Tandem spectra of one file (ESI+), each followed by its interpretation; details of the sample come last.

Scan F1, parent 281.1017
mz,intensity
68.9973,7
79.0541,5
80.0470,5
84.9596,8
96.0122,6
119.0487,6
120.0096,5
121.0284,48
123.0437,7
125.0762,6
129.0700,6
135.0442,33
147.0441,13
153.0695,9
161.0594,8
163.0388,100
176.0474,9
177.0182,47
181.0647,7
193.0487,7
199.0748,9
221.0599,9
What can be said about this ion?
Ion C14H17O6+, likely [M+H]+ of C14H16O6; structure open.
Fragment ions: 199.0748 C13H11O2+ (CH6O4 lost); 193.0487 C10H9O4+ (C4H8O2 lost); 181.0647 C13H9O+; 177.0182 C9H5O4+; 163.0388 C9H7O3+; 161.0594 C10H9O2+; 153.0695 C12H9+; 147.0441 C9H7O2+; 135.0442 C8H7O2+; 129.0700 C10H9+; 123.0437 C7H7O2+; 121.0284 C7H5O2+; 119.0487 C8H7O+; 79.0541 C6H7+; 68.9973 C3HO2+
Chance of each structure for C14H16O6 [M+H]+: CC(O)CC(O)Cc1cc2cc(O)cc(O)c2c(=O)o1: 20%; other: 80%

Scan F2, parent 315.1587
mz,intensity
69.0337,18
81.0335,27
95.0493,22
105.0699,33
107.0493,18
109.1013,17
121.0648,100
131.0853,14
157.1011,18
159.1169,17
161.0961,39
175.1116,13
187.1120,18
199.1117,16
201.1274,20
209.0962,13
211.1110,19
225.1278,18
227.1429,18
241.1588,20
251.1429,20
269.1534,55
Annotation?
Ion C19H23O4+, likely [M+H]+ of C19H22O4; structure open.
Fragment ions: 269.1534 C18H21O2+ (CH2O2 lost); 251.1429 C18H19O+ (CH2O2 + H2O lost); 241.1588 C17H21O+ (C2H2O3 lost); 227.1429 C16H19O+ (C3H4O3 lost); 225.1278 C16H17O+ (C3H6O3 lost); 211.1110 C15H15O+; 209.0962 C15H13O+; 201.1274 C14H17O+; 199.1117 C14H15O+; 187.1120 C13H15O+; 175.1116 C12H15O+; 161.0961 C11H13O+; 159.1169 C12H15+; 157.1011 C12H13+; 131.0853 C10H11+; 121.0648 C8H9O+; 109.1013 C8H13+; 107.0493 C7H7O+; 105.0699 C8H9+; 95.0493 C6H7O+; 81.0335 C5H5O+; 69.0337 C4H5O+
Chance of each structure for C19H22O4 [M+H]+: CC1=C2CCC(C)C3(COC(c4ccoc4)C3=O)C2CC(=O)C1: 24%; Dehydrocrotonin, CC1=CC(=O)CC2C1CCC(C)C21CC(c2ccoc2)OC1=O: 18%; CC12CCC3C(=O)OC(c4ccoc4)CC3(C)C1CC=CC2=O: 5%; CC1CCC2=C(C=O)CCCC2C12CC(c1ccoc1)OC2=O: 4%; CC1=C2CCC(C)C3(CC(c4ccoc4)OC3=O)C2CCC1=O: 3%; other: 46%

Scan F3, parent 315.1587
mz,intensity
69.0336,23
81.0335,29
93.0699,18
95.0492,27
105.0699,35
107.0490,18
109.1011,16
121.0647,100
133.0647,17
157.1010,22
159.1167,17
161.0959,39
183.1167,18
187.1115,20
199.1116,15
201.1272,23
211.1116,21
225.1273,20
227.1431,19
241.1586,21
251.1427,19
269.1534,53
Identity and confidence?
Ion C19H23O4+, likely [M+H]+ of C19H22O4; structure open.
Fragment ions: 269.1534 C18H21O2+ (CH2O2 lost); 251.1427 C18H19O+ (CH2O2 + H2O lost); 241.1586 C17H21O+ (C2H2O3 lost); 227.1431 C16H19O+ (C3H4O3 lost); 225.1273 C16H17O+ (C3H6O3 lost); 211.1116 C15H15O+; 201.1272 C14H17O+; 199.1116 C14H15O+; 187.1115 C13H15O+; 183.1167 C14H15+; 161.0959 C11H13O+; 159.1167 C12H15+; 157.1010 C12H13+; 133.0647 C9H9O+; 121.0647 C8H9O+; 109.1011 C8H13+; 107.0490 C7H7O+; 105.0699 C8H9+; 95.0492 C6H7O+; 93.0699 C7H9+; 81.0335 C5H5O+; 69.0336 C4H5O+
Chance of each structure for C19H22O4 [M+H]+: CC1=C2CCC(C)C3(COC(c4ccoc4)C3=O)C2CC(=O)C1: 24%; Dehydrocrotonin, CC1=CC(=O)CC2C1CCC(C)C21CC(c2ccoc2)OC1=O: 18%; CC12CCC3C(=O)OC(c4ccoc4)CC3(C)C1CC=CC2=O: 5%; CC1CCC2=C(C=O)CCCC2C12CC(c1ccoc1)OC2=O: 4%; CC1=C2CCC(C)C3(CC(c4ccoc4)OC3=O)C2CCC1=O: 3%; other: 46%

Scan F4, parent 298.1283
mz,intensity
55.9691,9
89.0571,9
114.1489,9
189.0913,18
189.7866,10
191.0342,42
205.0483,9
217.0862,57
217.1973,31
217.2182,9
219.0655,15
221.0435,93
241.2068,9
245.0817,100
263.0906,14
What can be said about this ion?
Ion C14H20NO6+, likely [M+NH4]+ of C14H16O6; structure open. Likely class: Isocoumarins and derivatives.
Fragment ions: 263.0906 C14H15O5+ (H2O + NH3 lost); 245.0817 C14H13O4+ (2 H2O + NH3 lost); 221.0435 C11H9O5+ (C3H11NO lost); 219.0655 C12H11O4+ (C2H9NO2 lost); 217.0862 C13H13O3+ (CH7NO3 lost); 189.0913 C12H13O2+
Chance of each structure for C14H16O6 [M+NH4]+: CC(O)CC(O)Cc1cc2cc(O)cc(O)c2c(=O)o1: 49%; other: 51%

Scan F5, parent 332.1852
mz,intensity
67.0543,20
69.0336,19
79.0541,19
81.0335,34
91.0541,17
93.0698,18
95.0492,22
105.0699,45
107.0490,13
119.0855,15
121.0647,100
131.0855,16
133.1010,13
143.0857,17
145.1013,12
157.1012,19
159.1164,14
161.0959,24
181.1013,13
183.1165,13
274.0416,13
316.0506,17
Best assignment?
Ion C19H26NO4+, likely [M+NH4]+ of C19H22O4; structure open.
Fragment ions: 183.1165 C14H15+; 181.1013 C14H13+; 161.0959 C11H13O+; 159.1164 C12H15+; 157.1012 C12H13+; 145.1013 C11H13+; 143.0857 C11H11+; 133.1010 C10H13+; 131.0855 C10H11+; 121.0647 C8H9O+; 119.0855 C9H11+; 107.0490 C7H7O+; 105.0699 C8H9+; 95.0492 C6H7O+; 93.0698 C7H9+; 91.0541 C7H7+; 81.0335 C5H5O+; 79.0541 C6H7+; 69.0336 C4H5O+; 67.0543 C5H7+
Chance of each structure for C19H22O4 [M+NH4]+: CC1=CC(=O)CC2C1CCC(C)C21COC(c2ccoc2)C1=O: 7%; CC12CCC3C(=O)OC(c4ccoc4)CC3(C)C1CC=CC2=O: 6%; Dehydrocrotonin, CC1=CC(=O)CC2C1CCC(C)C21CC(c2ccoc2)OC1=O: 4%; other: 83%

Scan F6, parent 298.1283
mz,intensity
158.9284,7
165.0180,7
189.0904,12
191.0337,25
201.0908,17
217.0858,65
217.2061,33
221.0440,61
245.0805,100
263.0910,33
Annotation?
Ion C14H20NO6+, likely [M+NH4]+ of C14H16O6; structure open. Likely class: Isocoumarins and derivatives.
Fragment ions: 263.0910 C14H15O5+ (H2O + NH3 lost); 245.0805 C14H13O4+ (2 H2O + NH3 lost); 221.0440 C11H9O5+ (C3H11NO lost); 217.0858 C13H13O3+ (CH7NO3 lost); 201.0908 C13H13O2+ (CH7NO4 lost); 189.0904 C12H13O2+; 165.0180 C8H5O4+
Chance of each structure for C14H16O6 [M+NH4]+: CC(O)CC(O)Cc1cc2cc(O)cc(O)c2c(=O)o1: 49%; other: 51%

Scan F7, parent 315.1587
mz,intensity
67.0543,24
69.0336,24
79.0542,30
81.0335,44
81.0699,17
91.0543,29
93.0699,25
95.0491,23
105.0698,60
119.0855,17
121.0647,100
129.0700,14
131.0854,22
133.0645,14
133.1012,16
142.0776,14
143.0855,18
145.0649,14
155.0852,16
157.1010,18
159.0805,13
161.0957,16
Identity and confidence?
Ion C19H23O4+, likely [M+H]+ of C19H22O4; structure open. Likely class: Prenol lipids.
Fragment ions: 161.0957 C11H13O+; 159.0805 C11H11O+; 157.1010 C12H13+; 155.0852 C12H11+; 145.0649 C10H9O+; 143.0855 C11H11+; 142.0776 C11H10+•; 133.1012 C10H13+; 133.0645 C9H9O+; 131.0854 C10H11+; 129.0700 C10H9+; 121.0647 C8H9O+; 119.0855 C9H11+; 105.0698 C8H9+; 95.0491 C6H7O+; 93.0699 C7H9+; 91.0543 C7H7+; 81.0699 C6H9+; 81.0335 C5H5O+; 79.0542 C6H7+; 69.0336 C4H5O+; 67.0543 C5H7+
Chance of each structure for C19H22O4 [M+H]+: CC1=C2CCC(C)C3(COC(c4ccoc4)C3=O)C2CC(=O)C1: 24%; CC12CCC3C(=O)OC(c4ccoc4)CC3(C)C1CC=CC2=O: 22%; Dehydrocrotonin, CC1=CC(=O)CC2C1CCC(C)C21CC(c2ccoc2)OC1=O: 10%; other: 44%

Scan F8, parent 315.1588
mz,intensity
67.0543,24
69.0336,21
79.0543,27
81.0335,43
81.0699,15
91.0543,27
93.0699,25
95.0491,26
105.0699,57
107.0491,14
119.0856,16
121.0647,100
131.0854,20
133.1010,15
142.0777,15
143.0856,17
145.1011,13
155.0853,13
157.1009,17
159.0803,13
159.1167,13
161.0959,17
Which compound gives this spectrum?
Ion C19H23O4+, likely [M+H]+ of C19H22O4; structure open. Likely class: Prenol lipids.
Fragment ions: 161.0959 C11H13O+; 159.1167 C12H15+; 159.0803 C11H11O+; 157.1009 C12H13+; 155.0853 C12H11+; 145.1011 C11H13+; 143.0856 C11H11+; 142.0777 C11H10+•; 133.1010 C10H13+; 131.0854 C10H11+; 121.0647 C8H9O+; 119.0856 C9H11+; 107.0491 C7H7O+; 105.0699 C8H9+; 95.0491 C6H7O+; 93.0699 C7H9+; 91.0543 C7H7+; 81.0699 C6H9+; 81.0335 C5H5O+; 79.0543 C6H7+; 69.0336 C4H5O+; 67.0543 C5H7+
Chance of each structure for C19H22O4 [M+H]+: CC1=C2CCC(C)C3(COC(c4ccoc4)C3=O)C2CC(=O)C1: 24%; CC12CCC3C(=O)OC(c4ccoc4)CC3(C)C1CC=CC2=O: 22%; Dehydrocrotonin, CC1=CC(=O)CC2C1CCC(C)C21CC(c2ccoc2)OC1=O: 10%; other: 44%

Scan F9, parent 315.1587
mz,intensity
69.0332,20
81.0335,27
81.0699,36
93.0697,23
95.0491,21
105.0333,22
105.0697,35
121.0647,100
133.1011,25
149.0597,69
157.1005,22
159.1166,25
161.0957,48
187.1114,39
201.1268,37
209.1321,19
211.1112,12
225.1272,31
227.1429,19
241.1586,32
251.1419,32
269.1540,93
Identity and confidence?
Ion C19H23O4+, likely [M+H]+ of C19H22O4; structure open.
Fragment ions: 269.1540 C18H21O2+ (CH2O2 lost); 241.1586 C17H21O+ (C2H2O3 lost); 227.1429 C16H19O+ (C3H4O3 lost); 225.1272 C16H17O+ (C3H6O3 lost); 211.1112 C15H15O+; 209.1321 C16H17+; 201.1268 C14H17O+; 187.1114 C13H15O+; 161.0957 C11H13O+; 159.1166 C12H15+; 157.1005 C12H13+; 149.0597 C9H9O2+; 133.1011 C10H13+; 121.0647 C8H9O+; 105.0697 C8H9+; 105.0333 C7H5O+; 95.0491 C6H7O+; 93.0697 C7H9+; 81.0699 C6H9+; 81.0335 C5H5O+; 69.0332 C4H5O+
Chance of each structure for C19H22O4 [M+H]+: CC1=C2CCC(C)C3(COC(c4ccoc4)C3=O)C2CC(=O)C1: 24%; Dehydrocrotonin, CC1=CC(=O)CC2C1CCC(C)C21CC(c2ccoc2)OC1=O: 18%; CC12CCC3C(=O)OC(c4ccoc4)CC3(C)C1CC=CC2=O: 5%; CC1CCC2=C(C=O)CCCC2C12CC(c1ccoc1)OC2=O: 4%; CC1=C2CCC(C)C3(CC(c4ccoc4)OC3=O)C2CCC1=O: 3%; other: 46%

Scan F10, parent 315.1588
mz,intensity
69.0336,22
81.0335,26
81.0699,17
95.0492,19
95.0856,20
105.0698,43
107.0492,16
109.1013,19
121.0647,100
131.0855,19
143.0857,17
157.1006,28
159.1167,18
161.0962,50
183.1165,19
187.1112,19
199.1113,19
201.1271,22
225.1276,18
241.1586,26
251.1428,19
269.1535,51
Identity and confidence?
Ion C19H23O4+, likely [M+H]+ of C19H22O4; structure open. Likely class: Prenol lipids.
Fragment ions: 269.1535 C18H21O2+ (CH2O2 lost); 251.1428 C18H19O+ (CH2O2 + H2O lost); 241.1586 C17H21O+ (C2H2O3 lost); 225.1276 C16H17O+ (C3H6O3 lost); 201.1271 C14H17O+; 199.1113 C14H15O+; 187.1112 C13H15O+; 183.1165 C14H15+; 161.0962 C11H13O+; 159.1167 C12H15+; 157.1006 C12H13+; 143.0857 C11H11+; 131.0855 C10H11+; 121.0647 C8H9O+; 109.1013 C8H13+; 107.0492 C7H7O+; 105.0698 C8H9+; 95.0856 C7H11+; 95.0492 C6H7O+; 81.0699 C6H9+; 81.0335 C5H5O+; 69.0336 C4H5O+
Chance of each structure for C19H22O4 [M+H]+: CC1=C2CCC(C)C3(COC(c4ccoc4)C3=O)C2CC(=O)C1: 24%; Dehydrocrotonin, CC1=CC(=O)CC2C1CCC(C)C21CC(c2ccoc2)OC1=O: 18%; CC12CCC3C(=O)OC(c4ccoc4)CC3(C)C1CC=CC2=O: 5%; CC1CCC2=C(C=O)CCCC2C12CC(c1ccoc1)OC2=O: 4%; CC1=C2CCC(C)C3(CC(c4ccoc4)OC3=O)C2CCC1=O: 3%; other: 46%

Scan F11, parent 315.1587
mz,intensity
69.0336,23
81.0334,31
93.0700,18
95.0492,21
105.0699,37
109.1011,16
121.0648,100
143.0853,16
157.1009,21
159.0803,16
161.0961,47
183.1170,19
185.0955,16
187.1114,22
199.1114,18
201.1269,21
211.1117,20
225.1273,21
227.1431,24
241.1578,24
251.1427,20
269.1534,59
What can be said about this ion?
Ion C19H23O4+, likely [M+H]+ of C19H22O4; structure open. Likely class: Prenol lipids.
Fragment ions: 269.1534 C18H21O2+ (CH2O2 lost); 251.1427 C18H19O+ (CH2O2 + H2O lost); 241.1578 C17H21O+ (C2H2O3 lost); 227.1431 C16H19O+ (C3H4O3 lost); 225.1273 C16H17O+ (C3H6O3 lost); 211.1117 C15H15O+; 201.1269 C14H17O+; 199.1114 C14H15O+; 187.1114 C13H15O+; 185.0955 C13H13O+; 183.1170 C14H15+; 161.0961 C11H13O+; 159.0803 C11H11O+; 157.1009 C12H13+; 143.0853 C11H11+; 121.0648 C8H9O+; 109.1011 C8H13+; 105.0699 C8H9+; 95.0492 C6H7O+; 93.0700 C7H9+; 81.0334 C5H5O+; 69.0336 C4H5O+
Chance of each structure for C19H22O4 [M+H]+: CC1=C2CCC(C)C3(COC(c4ccoc4)C3=O)C2CC(=O)C1: 24%; Dehydrocrotonin, CC1=CC(=O)CC2C1CCC(C)C21CC(c2ccoc2)OC1=O: 18%; CC12CCC3C(=O)OC(c4ccoc4)CC3(C)C1CC=CC2=O: 5%; CC1CCC2=C(C=O)CCCC2C12CC(c1ccoc1)OC2=O: 4%; CC1=C2CCC(C)C3(CC(c4ccoc4)OC3=O)C2CCC1=O: 3%; other: 46%

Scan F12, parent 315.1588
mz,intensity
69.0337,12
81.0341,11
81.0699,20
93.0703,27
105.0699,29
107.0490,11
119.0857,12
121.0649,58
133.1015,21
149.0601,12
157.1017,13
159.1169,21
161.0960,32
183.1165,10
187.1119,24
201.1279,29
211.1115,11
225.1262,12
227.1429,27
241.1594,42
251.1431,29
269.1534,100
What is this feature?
Ion C19H23O4+, likely [M+H]+ of C19H22O4; structure open. Likely class: Prenol lipids.
Fragment ions: 269.1534 C18H21O2+ (CH2O2 lost); 251.1431 C18H19O+ (CH2O2 + H2O lost); 241.1594 C17H21O+ (C2H2O3 lost); 227.1429 C16H19O+ (C3H4O3 lost); 211.1115 C15H15O+; 201.1279 C14H17O+; 187.1119 C13H15O+; 183.1165 C14H15+; 161.0960 C11H13O+; 159.1169 C12H15+; 157.1017 C12H13+; 149.0601 C9H9O2+; 133.1015 C10H13+; 121.0649 C8H9O+; 119.0857 C9H11+; 107.0490 C7H7O+; 105.0699 C8H9+; 93.0703 C7H9+; 81.0699 C6H9+; 81.0341 C5H5O+; 69.0337 C4H5O+
Chance of each structure for C19H22O4 [M+H]+: CC1=C2CCC(C)C3(COC(c4ccoc4)C3=O)C2CC(=O)C1: 24%; Dehydrocrotonin, CC1=CC(=O)CC2C1CCC(C)C21CC(c2ccoc2)OC1=O: 18%; CC12CCC3C(=O)OC(c4ccoc4)CC3(C)C1CC=CC2=O: 5%; CC1CCC2=C(C=O)CCCC2C12CC(c1ccoc1)OC2=O: 4%; CC1=C2CCC(C)C3(CC(c4ccoc4)OC3=O)C2CCC1=O: 3%; other: 46%

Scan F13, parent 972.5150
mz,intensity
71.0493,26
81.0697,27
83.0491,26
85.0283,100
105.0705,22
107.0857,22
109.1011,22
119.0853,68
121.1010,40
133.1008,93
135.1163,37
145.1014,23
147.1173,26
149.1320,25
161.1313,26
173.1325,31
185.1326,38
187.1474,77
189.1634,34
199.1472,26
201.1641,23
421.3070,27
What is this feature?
The ion is C48H78NO19+.
Fragment ions: 201.1641 C15H21+; 199.1472 C15H19+; 189.1634 C14H21+; 187.1474 C14H19+; 185.1326 C14H17+; 173.1325 C13H17+; 149.1320 C11H17+; 147.1173 C11H15+; 145.1014 C11H13+; 135.1163 C10H15+; 133.1008 C10H13+; 121.1010 C9H13+; 119.0853 C9H11+; 109.1011 C8H13+; 107.0857 C8H11+; 105.0705 C8H9+; 85.0283 C4H5O2+; 83.0491 C5H7O+; 81.0697 C6H9+; 71.0493 C4H7O+
Chance of each structure for C48H74O19 [M+NH4]+: Chiisanoside, C=C(C)C1CCC2(C(=O)OC3OC(COC4OC(CO)C(OC5OC(C)C(O)C(O)C5O)C(O)C4O)C(O)C(O)C3O)CCC3(C)C(CC4OC(=O)CC(O)C5(C)C(C(=C)C)CCC3(C)C45)C12: 16%; C=C(C)C1CCC2(C(=O)OC3OC(COC4OC(CO)C(OC5OC(C)C(O)C(O)C5O)C(O)C4O)C(O)C(O)C3O)CCC3(C)C(CC(=O)C4C5(C)C(O)CC(=O)C(C)(C)C5CCC43C)C12: 12%; CC1OC(OC2C(CO)OC(OCC3OC(OC(=O)C45CCC6(C)C(=CC(O)C7C8(C)CCC(=O)C(C)(C)C8CCC76C)C4CC(C)(C)C(=O)C5)C(O)C(O)C3O)C(O)C2O)C(O)C(O)C1O: 6%; CC1OC(OC2C(OC3C(OC4CCC5(C)C(CCC6(C)C5CC=C5C7CC8(C)CC(OC8=O)C7(C)CCC56C)C4(C)CO)OC(C(=O)O)C(O)C3O)OC(CO)C(O)C2O)C(O)C(O)C1O: 3%; other: 63%

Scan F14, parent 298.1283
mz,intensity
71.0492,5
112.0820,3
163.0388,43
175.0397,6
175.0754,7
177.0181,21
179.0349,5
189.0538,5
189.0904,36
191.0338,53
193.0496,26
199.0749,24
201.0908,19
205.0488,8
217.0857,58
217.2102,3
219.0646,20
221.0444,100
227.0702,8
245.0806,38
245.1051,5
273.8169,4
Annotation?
Ion C14H20NO6+, likely [M+NH4]+ of C14H16O6; structure open. Likely class: Isocoumarins and derivatives.
Fragment ions: 245.0806 C14H13O4+ (2 H2O + NH3 lost); 227.0702 C14H11O3+ (H9NO3 lost); 221.0444 C11H9O5+ (C3H11NO lost); 219.0646 C12H11O4+ (C2H9NO2 lost); 217.0857 C13H13O3+ (CH7NO3 lost); 205.0488 C11H9O4+ (C3H11NO2 lost); 201.0908 C13H13O2+ (CH7NO4 lost); 199.0749 C13H11O2+ (CH9NO4 lost); 193.0496 C10H9O4+; 189.0904 C12H13O2+; 189.0538 C11H9O3+; 179.0349 C9H7O4+; 175.0754 C11H11O2+; 163.0388 C9H7O3+; 71.0492 C4H7O+
Chance of each structure for C14H16O6 [M+NH4]+: CC(O)CC(O)Cc1cc2cc(O)cc(O)c2c(=O)o1: 49%; other: 51%

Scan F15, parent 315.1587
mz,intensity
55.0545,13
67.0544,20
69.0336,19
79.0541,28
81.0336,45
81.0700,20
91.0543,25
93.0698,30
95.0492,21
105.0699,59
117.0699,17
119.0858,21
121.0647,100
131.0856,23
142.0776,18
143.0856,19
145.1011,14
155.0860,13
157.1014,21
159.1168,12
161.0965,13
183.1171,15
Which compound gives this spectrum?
Ion C19H23O4+, likely [M+H]+ of C19H22O4; structure open. Likely class: Prenol lipids.
Fragment ions: 183.1171 C14H15+; 161.0965 C11H13O+; 159.1168 C12H15+; 157.1014 C12H13+; 155.0860 C12H11+; 145.1011 C11H13+; 143.0856 C11H11+; 142.0776 C11H10+•; 131.0856 C10H11+; 121.0647 C8H9O+; 119.0858 C9H11+; 117.0699 C9H9+; 105.0699 C8H9+; 95.0492 C6H7O+; 93.0698 C7H9+; 91.0543 C7H7+; 81.0700 C6H9+; 81.0336 C5H5O+; 79.0541 C6H7+; 69.0336 C4H5O+; 67.0544 C5H7+; 55.0545 C4H7+
Chance of each structure for C19H22O4 [M+H]+: CC1=C2CCC(C)C3(COC(c4ccoc4)C3=O)C2CC(=O)C1: 24%; CC12CCC3C(=O)OC(c4ccoc4)CC3(C)C1CC=CC2=O: 22%; Dehydrocrotonin, CC1=CC(=O)CC2C1CCC(C)C21CC(c2ccoc2)OC1=O: 10%; other: 44%

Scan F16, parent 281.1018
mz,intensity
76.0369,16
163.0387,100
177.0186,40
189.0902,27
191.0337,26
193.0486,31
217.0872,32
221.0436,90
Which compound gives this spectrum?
Ion C14H17O6+, likely [M+H]+ of C14H16O6; structure open.
Fragment ions: 221.0436 C11H9O5+ (C3H8O lost); 193.0486 C10H9O4+ (C4H8O2 lost); 191.0337 C10H7O4+ (C4H10O2 lost); 189.0902 C12H13O2+ (C2H4O4 lost); 177.0186 C9H5O4+; 163.0387 C9H7O3+
Chance of each structure for C14H16O6 [M+H]+: CC(O)CC(O)Cc1cc2cc(O)cc(O)c2c(=O)o1: 44%; other: 56%

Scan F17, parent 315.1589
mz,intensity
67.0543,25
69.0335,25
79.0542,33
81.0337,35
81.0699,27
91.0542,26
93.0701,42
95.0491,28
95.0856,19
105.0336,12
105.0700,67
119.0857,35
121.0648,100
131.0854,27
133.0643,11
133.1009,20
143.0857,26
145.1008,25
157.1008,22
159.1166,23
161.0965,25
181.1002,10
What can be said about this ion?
Ion C19H23O4+, likely [M+H]+ of C19H22O4; structure open.
Fragment ions: 161.0965 C11H13O+; 159.1166 C12H15+; 157.1008 C12H13+; 145.1008 C11H13+; 143.0857 C11H11+; 133.1009 C10H13+; 133.0643 C9H9O+; 131.0854 C10H11+; 121.0648 C8H9O+; 119.0857 C9H11+; 105.0700 C8H9+; 105.0336 C7H5O+; 95.0856 C7H11+; 95.0491 C6H7O+; 93.0701 C7H9+; 91.0542 C7H7+; 81.0699 C6H9+; 81.0337 C5H5O+; 79.0542 C6H7+; 69.0335 C4H5O+; 67.0543 C5H7+
Chance of each structure for C19H22O4 [M+H]+: CC1=C2CCC(C)C3(COC(c4ccoc4)C3=O)C2CC(=O)C1: 24%; CC12CCC3C(=O)OC(c4ccoc4)CC3(C)C1CC=CC2=O: 22%; Dehydrocrotonin, CC1=CC(=O)CC2C1CCC(C)C21CC(c2ccoc2)OC1=O: 10%; other: 44%

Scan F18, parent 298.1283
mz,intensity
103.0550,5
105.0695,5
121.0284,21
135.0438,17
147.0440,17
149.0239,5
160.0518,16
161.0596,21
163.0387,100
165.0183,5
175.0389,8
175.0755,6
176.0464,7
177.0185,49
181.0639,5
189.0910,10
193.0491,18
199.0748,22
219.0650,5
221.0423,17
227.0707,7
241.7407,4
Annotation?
Ion C14H20NO6+, likely [M+NH4]+ of C14H16O6; structure open.
Fragment ions: 227.0707 C14H11O3+ (H9NO3 lost); 219.0650 C12H11O4+ (C2H9NO2 lost); 199.0748 C13H11O2+ (CH9NO4 lost); 193.0491 C10H9O4+; 189.0910 C12H13O2+; 181.0639 C13H9O+; 175.0755 C11H11O2+; 165.0183 C8H5O4+; 163.0387 C9H7O3+; 161.0596 C10H9O2+; 160.0518 C10H8O2+•; 149.0239 C8H5O3+; 147.0440 C9H7O2+; 135.0438 C8H7O2+; 121.0284 C7H5O2+; 105.0695 C8H9+; 103.0550 C8H7+
Chance of each structure for C14H16O6 [M+NH4]+: CC(O)CC(O)Cc1cc2cc(O)cc(O)c2c(=O)o1: 43%; other: 57%

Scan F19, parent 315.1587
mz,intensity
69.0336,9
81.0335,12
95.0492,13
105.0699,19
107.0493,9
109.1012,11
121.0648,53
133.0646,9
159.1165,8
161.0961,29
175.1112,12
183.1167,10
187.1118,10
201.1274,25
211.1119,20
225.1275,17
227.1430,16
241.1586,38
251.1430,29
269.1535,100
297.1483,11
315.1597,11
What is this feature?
Ion C19H23O4+, likely [M+H]+ of C19H22O4; structure open. Likely class: Prenol lipids.
Fragment ions: 315.1597 C19H23O4+ (precursor); 297.1483 C19H21O3+ (H2O lost); 269.1535 C18H21O2+ (CH2O2 lost); 251.1430 C18H19O+ (CH2O2 + H2O lost); 241.1586 C17H21O+ (C2H2O3 lost); 227.1430 C16H19O+ (C3H4O3 lost); 225.1275 C16H17O+ (C3H6O3 lost); 211.1119 C15H15O+; 201.1274 C14H17O+; 187.1118 C13H15O+; 183.1167 C14H15+; 175.1112 C12H15O+; 161.0961 C11H13O+; 159.1165 C12H15+; 133.0646 C9H9O+; 121.0648 C8H9O+; 109.1012 C8H13+; 107.0493 C7H7O+; 105.0699 C8H9+; 95.0492 C6H7O+; 81.0335 C5H5O+; 69.0336 C4H5O+
Chance of each structure for C19H22O4 [M+H]+: CC1=C2CCC(C)C3(COC(c4ccoc4)C3=O)C2CC(=O)C1: 24%; Dehydrocrotonin, CC1=CC(=O)CC2C1CCC(C)C21CC(c2ccoc2)OC1=O: 18%; CC12CCC3C(=O)OC(c4ccoc4)CC3(C)C1CC=CC2=O: 5%; CC1CCC2=C(C=O)CCCC2C12CC(c1ccoc1)OC2=O: 4%; CC1=C2CCC(C)C3(CC(c4ccoc4)OC3=O)C2CCC1=O: 3%; other: 46%

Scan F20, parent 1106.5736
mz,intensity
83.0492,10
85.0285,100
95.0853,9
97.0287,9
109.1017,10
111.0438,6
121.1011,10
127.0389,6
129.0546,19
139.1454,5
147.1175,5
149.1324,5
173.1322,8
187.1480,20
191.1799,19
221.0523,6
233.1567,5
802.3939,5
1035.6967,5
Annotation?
Ion C53H88NO23+, likely [M+NH4]+ of C53H84O23; structure open.
Fragment ions: 191.1799 C14H23+; 187.1480 C14H19+; 173.1322 C13H17+; 149.1324 C11H17+; 147.1175 C11H15+; 129.0546 C6H9O3+; 127.0389 C6H7O3+; 121.1011 C9H13+; 111.0438 C6H7O2+; 109.1017 C8H13+; 97.0287 C5H5O2+; 95.0853 C7H11+; 85.0285 C4H5O2+; 83.0492 C5H7O+
Chance of each structure for C53H84O23 [M+NH4]+: CC1OC(OC2C(OC3COC(OC4CCC5(C)C(CCC6(C)C5CC=C5C7CC8(C)CC(OC8=O)C7(CO)C(O)CC56C)C4(C)C)C(OC4OC(CO)C(O)C(O)C4O)C3O)OC(CO)C(O)C2O)C(O)C(O)C1O: 7%; CC1OC(OC2C(CO)OC(OCC3OC(OC(=O)C4CC(C)(C(=O)O)CC5C6=CCC7C8(C)CCC(OC9OCC(O)C(O)C9O)C(C)(C)C8CCC7(C)C6(C)CCC45)C(O)C(O)C3O)C(O)C2O)C(O)C(O)C1O: 3%; other: 90%

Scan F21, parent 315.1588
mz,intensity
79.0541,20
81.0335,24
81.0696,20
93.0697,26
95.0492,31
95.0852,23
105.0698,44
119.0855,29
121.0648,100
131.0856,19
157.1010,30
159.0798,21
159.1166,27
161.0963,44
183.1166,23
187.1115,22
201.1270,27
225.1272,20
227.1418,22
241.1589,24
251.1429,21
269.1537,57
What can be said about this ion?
Ion C19H23O4+, likely [M+H]+ of C19H22O4; structure open.
Fragment ions: 269.1537 C18H21O2+ (CH2O2 lost); 251.1429 C18H19O+ (CH2O2 + H2O lost); 241.1589 C17H21O+ (C2H2O3 lost); 225.1272 C16H17O+ (C3H6O3 lost); 201.1270 C14H17O+; 187.1115 C13H15O+; 183.1166 C14H15+; 161.0963 C11H13O+; 159.1166 C12H15+; 159.0798 C11H11O+; 157.1010 C12H13+; 131.0856 C10H11+; 121.0648 C8H9O+; 119.0855 C9H11+; 105.0698 C8H9+; 95.0852 C7H11+; 95.0492 C6H7O+; 93.0697 C7H9+; 81.0696 C6H9+; 81.0335 C5H5O+; 79.0541 C6H7+
Chance of each structure for C19H22O4 [M+H]+: CC1=C2CCC(C)C3(COC(c4ccoc4)C3=O)C2CC(=O)C1: 24%; Dehydrocrotonin, CC1=CC(=O)CC2C1CCC(C)C21CC(c2ccoc2)OC1=O: 18%; CC12CCC3C(=O)OC(c4ccoc4)CC3(C)C1CC=CC2=O: 5%; CC1CCC2=C(C=O)CCCC2C12CC(c1ccoc1)OC2=O: 4%; CC1=C2CCC(C)C3(CC(c4ccoc4)OC3=O)C2CCC1=O: 3%; other: 46%

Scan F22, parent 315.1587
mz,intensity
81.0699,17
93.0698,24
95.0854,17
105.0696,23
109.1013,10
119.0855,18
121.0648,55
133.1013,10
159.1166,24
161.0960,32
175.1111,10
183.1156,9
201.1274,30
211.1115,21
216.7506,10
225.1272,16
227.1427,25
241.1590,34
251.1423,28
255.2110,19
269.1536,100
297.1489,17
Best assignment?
Ion C19H23O4+, likely [M+H]+ of C19H22O4; structure open. Likely class: Prenol lipids.
Fragment ions: 297.1489 C19H21O3+ (H2O lost); 269.1536 C18H21O2+ (CH2O2 lost); 251.1423 C18H19O+ (CH2O2 + H2O lost); 241.1590 C17H21O+ (C2H2O3 lost); 227.1427 C16H19O+ (C3H4O3 lost); 225.1272 C16H17O+ (C3H6O3 lost); 211.1115 C15H15O+; 201.1274 C14H17O+; 175.1111 C12H15O+; 161.0960 C11H13O+; 159.1166 C12H15+; 133.1013 C10H13+; 121.0648 C8H9O+; 119.0855 C9H11+; 109.1013 C8H13+; 105.0696 C8H9+; 95.0854 C7H11+; 93.0698 C7H9+; 81.0699 C6H9+
Chance of each structure for C19H22O4 [M+H]+: CC1=C2CCC(C)C3(COC(c4ccoc4)C3=O)C2CC(=O)C1: 24%; Dehydrocrotonin, CC1=CC(=O)CC2C1CCC(C)C21CC(c2ccoc2)OC1=O: 18%; CC12CCC3C(=O)OC(c4ccoc4)CC3(C)C1CC=CC2=O: 5%; CC1CCC2=C(C=O)CCCC2C12CC(c1ccoc1)OC2=O: 4%; CC1=C2CCC(C)C3(CC(c4ccoc4)OC3=O)C2CCC1=O: 3%; other: 46%

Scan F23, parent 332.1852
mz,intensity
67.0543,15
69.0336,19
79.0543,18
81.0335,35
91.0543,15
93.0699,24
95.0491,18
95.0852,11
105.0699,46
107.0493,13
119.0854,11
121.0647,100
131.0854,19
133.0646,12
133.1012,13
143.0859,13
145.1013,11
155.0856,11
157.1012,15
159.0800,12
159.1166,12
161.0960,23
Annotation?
Ion C19H26NO4+, likely [M+NH4]+ of C19H22O4; structure open.
Fragment ions: 161.0960 C11H13O+; 159.1166 C12H15+; 159.0800 C11H11O+; 157.1012 C12H13+; 155.0856 C12H11+; 145.1013 C11H13+; 143.0859 C11H11+; 133.1012 C10H13+; 133.0646 C9H9O+; 131.0854 C10H11+; 121.0647 C8H9O+; 119.0854 C9H11+; 107.0493 C7H7O+; 105.0699 C8H9+; 95.0852 C7H11+; 95.0491 C6H7O+; 93.0699 C7H9+; 91.0543 C7H7+; 81.0335 C5H5O+; 79.0543 C6H7+; 69.0336 C4H5O+; 67.0543 C5H7+
Chance of each structure for C19H22O4 [M+NH4]+: CC1=CC(=O)CC2C1CCC(C)C21COC(c2ccoc2)C1=O: 7%; CC12CCC3C(=O)OC(c4ccoc4)CC3(C)C1CC=CC2=O: 6%; Dehydrocrotonin, CC1=CC(=O)CC2C1CCC(C)C21CC(c2ccoc2)OC1=O: 4%; other: 83%

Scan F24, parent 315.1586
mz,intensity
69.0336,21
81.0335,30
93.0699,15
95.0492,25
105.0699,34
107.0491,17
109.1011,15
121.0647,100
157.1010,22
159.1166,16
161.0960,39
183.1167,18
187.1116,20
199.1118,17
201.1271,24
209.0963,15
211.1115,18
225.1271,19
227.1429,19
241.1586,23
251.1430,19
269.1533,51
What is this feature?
Ion C19H23O4+, likely [M+H]+ of C19H22O4; structure open. Likely class: Prenol lipids.
Fragment ions: 269.1533 C18H21O2+ (CH2O2 lost); 251.1430 C18H19O+ (CH2O2 + H2O lost); 241.1586 C17H21O+ (C2H2O3 lost); 227.1429 C16H19O+ (C3H4O3 lost); 225.1271 C16H17O+ (C3H6O3 lost); 211.1115 C15H15O+; 209.0963 C15H13O+; 201.1271 C14H17O+; 199.1118 C14H15O+; 187.1116 C13H15O+; 183.1167 C14H15+; 161.0960 C11H13O+; 159.1166 C12H15+; 157.1010 C12H13+; 121.0647 C8H9O+; 109.1011 C8H13+; 107.0491 C7H7O+; 105.0699 C8H9+; 95.0492 C6H7O+; 93.0699 C7H9+; 81.0335 C5H5O+; 69.0336 C4H5O+
Chance of each structure for C19H22O4 [M+H]+: CC1=C2CCC(C)C3(COC(c4ccoc4)C3=O)C2CC(=O)C1: 24%; Dehydrocrotonin, CC1=CC(=O)CC2C1CCC(C)C21CC(c2ccoc2)OC1=O: 18%; CC12CCC3C(=O)OC(c4ccoc4)CC3(C)C1CC=CC2=O: 5%; CC1CCC2=C(C=O)CCCC2C12CC(c1ccoc1)OC2=O: 4%; CC1=C2CCC(C)C3(CC(c4ccoc4)OC3=O)C2CCC1=O: 3%; other: 46%

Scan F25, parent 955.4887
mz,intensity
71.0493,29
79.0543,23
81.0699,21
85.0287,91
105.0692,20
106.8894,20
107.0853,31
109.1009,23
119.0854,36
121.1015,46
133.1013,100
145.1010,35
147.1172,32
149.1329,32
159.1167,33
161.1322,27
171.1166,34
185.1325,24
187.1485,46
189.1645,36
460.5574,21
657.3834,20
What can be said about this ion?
The ion is C48H75O19+. Another ion of the same compound would help confirm this.
Fragment ions: 657.3834 C34H57O12+; 189.1645 C14H21+; 187.1485 C14H19+; 185.1325 C14H17+; 171.1166 C13H15+; 161.1322 C12H17+; 159.1167 C12H15+; 149.1329 C11H17+; 147.1172 C11H15+; 145.1010 C11H13+; 133.1013 C10H13+; 121.1015 C9H13+; 119.0854 C9H11+; 109.1009 C8H13+; 107.0853 C8H11+; 105.0692 C8H9+; 85.0287 C4H5O2+; 81.0699 C6H9+; 79.0543 C6H7+; 71.0493 C4H7O+
